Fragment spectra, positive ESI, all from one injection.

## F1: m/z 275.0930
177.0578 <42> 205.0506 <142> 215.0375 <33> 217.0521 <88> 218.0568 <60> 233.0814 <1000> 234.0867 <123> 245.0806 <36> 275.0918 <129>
The ion is C15H15O5+. RT 387 s.
Peaks:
  275.0918 precursor
  233.0814 C13H13O4+
  205.0506 C11H9O4+

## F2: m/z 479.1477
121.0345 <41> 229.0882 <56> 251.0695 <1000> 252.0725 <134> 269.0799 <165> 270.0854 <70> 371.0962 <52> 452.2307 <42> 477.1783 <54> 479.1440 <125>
The ion is C28H24NaO6+. RT 392 s.

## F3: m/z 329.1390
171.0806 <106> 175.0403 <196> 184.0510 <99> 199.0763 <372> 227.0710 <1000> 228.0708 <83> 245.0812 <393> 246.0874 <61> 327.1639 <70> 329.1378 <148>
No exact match. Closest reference: Isolaserpitin, CC=C(C)C(=O)OC1C(O)c2c(ccc3ccc(=O)oc23)OC1(C)C ([M+H-H2O]+ 327.1227), shifted by +2.0157 (+H2). That gives C19H21O5+. The scaffold is a hypothesis. RT 393 s.
Peaks:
  329.1378 precursor
  245.0812 C14H13O4+
  227.0710 C14H11O3+
  199.0763 C13H11O2+
  171.0806 C12H11O+

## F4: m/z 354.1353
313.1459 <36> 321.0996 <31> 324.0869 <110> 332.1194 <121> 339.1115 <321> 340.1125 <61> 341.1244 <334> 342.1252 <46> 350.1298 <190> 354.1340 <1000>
The ion is C20H20NO5+. Likely class: Quinolines and derivatives. RT 405 s.
Peaks:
  354.1340 precursor
  324.0869 C18H14NO5+

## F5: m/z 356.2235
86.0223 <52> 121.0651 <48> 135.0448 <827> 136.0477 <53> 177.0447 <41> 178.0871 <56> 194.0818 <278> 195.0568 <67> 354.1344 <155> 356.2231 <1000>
The ion is C22H30NO3+. RT 416 s.
Peaks:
  356.2231 precursor
  194.0818 C10H12NO3+
  178.0871 C10H12NO2+
  135.0448 C8H7O2+
  121.0651 C8H9O+
  86.0223 C3H4NO2+

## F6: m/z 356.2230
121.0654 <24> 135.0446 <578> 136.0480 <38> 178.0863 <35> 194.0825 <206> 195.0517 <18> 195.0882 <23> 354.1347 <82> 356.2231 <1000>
The ion is C22H30NO3+. RT 417 s.
Peaks:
  356.2231 precursor
  194.0825 C10H12NO3+
  178.0863 C10H12NO2+
  135.0446 C8H7O2+
  121.0654 C8H9O+

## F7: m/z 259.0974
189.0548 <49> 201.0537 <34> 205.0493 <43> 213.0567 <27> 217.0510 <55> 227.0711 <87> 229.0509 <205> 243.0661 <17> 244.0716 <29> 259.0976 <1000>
The ion is C15H15O4+. Likely class: Coumarins and derivatives. RT 418 s.
Peaks:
  259.0976 precursor
  243.0661 C14H11O4+
  229.0509 C13H9O4+
  227.0711 C14H11O3+
  217.0510 C12H9O4+
  205.0493 C11H9O4+
  201.0537 C12H9O3+
  189.0548 C11H9O3+

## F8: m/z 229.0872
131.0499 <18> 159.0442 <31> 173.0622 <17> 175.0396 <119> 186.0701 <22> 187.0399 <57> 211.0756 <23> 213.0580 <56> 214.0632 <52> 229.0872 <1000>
The ion is C14H13O3+. RT 424 s.
Peaks:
  229.0872 precursor
  211.0756 C14H11O2+
  187.0399 C11H7O3+
  175.0396 C10H7O3+
  159.0442 C10H7O2+
  131.0499 C9H7O+

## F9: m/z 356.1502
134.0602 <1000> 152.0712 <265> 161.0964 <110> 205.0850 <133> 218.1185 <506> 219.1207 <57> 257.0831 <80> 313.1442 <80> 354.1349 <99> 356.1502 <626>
Ion C20H22NO5+, likely [M+H]+ of C20H21NO5; structure open. RT 425 s.
Peaks:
  356.1502 precursor
  313.1442 C19H21O4+
  218.1185 C13H16NO2+
  205.0850 C12H13O3+
  161.0964 C11H13O+
  152.0712 C8H10NO2+
  134.0602 C8H8NO+

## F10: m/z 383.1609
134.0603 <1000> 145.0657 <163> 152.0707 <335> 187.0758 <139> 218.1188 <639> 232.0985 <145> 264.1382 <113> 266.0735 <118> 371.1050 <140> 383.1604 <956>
Ion C21H23N2O5+, likely [M+H]+ of C21H22N2O5; structure open. RT 427 s.
Peaks:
  383.1604 precursor
  264.1382 C18H18NO+
  218.1188 C13H16NO2+
  187.0758 C12H11O2+
  152.0707 C8H10NO2+
  145.0657 C10H9O+
  134.0603 C8H8NO+

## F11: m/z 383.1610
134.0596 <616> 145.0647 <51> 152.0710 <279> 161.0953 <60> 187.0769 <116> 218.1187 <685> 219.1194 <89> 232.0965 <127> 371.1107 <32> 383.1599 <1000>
Ion C21H23N2O5+, likely [M+H]+ of C21H22N2O5; structure open. RT 429 s.
Peaks:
  383.1599 precursor
  232.0965 C13H14NO3+
  218.1187 C13H16NO2+
  161.0953 C11H13O+
  152.0710 C8H10NO2+
  145.0647 C10H9O+
  134.0596 C8H8NO+

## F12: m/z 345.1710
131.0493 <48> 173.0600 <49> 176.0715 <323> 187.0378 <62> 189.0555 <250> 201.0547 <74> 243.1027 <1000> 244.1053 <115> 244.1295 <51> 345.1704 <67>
Ion C20H25O5+, likely [M+H]+ of C20H24O5; structure open. Likely class: Coumarins and derivatives. RT 431 s.
Possible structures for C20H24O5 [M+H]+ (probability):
  C=C(C)C(COC(=O)CC(C)C)c1c(OC)ccc2ccc(=O)oc12: 7%
  COc1ccc2ccc(=O)oc2c1CC=C(C)COC(=O)CC(C)C: 5%
  something else: 88%
Peaks:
  243.1027 C15H15O3+
  201.0547 C12H9O3+
  189.0555 C11H9O3+
  187.0378 C11H7O3+
  173.0600 C11H9O2+
  131.0493 C9H7O+

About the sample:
Source: Citrus sinensis
MS platform: maXis 4G
Study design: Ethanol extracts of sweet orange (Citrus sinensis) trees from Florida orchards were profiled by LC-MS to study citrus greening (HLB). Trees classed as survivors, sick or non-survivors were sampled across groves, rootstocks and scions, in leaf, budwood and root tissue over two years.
Preparation in this study: Ethanol extraction of leaf, budwood and root tissue; LC-MS/MS on a Bruker maXis 4G qTOF; ethanol blanks run on plates.
Extract: ethanol
Genotype: rootstock Swingle
Material: Roots
Setting: orchard grove
Strain: Hamlin scion
Disease rating: 3
Project: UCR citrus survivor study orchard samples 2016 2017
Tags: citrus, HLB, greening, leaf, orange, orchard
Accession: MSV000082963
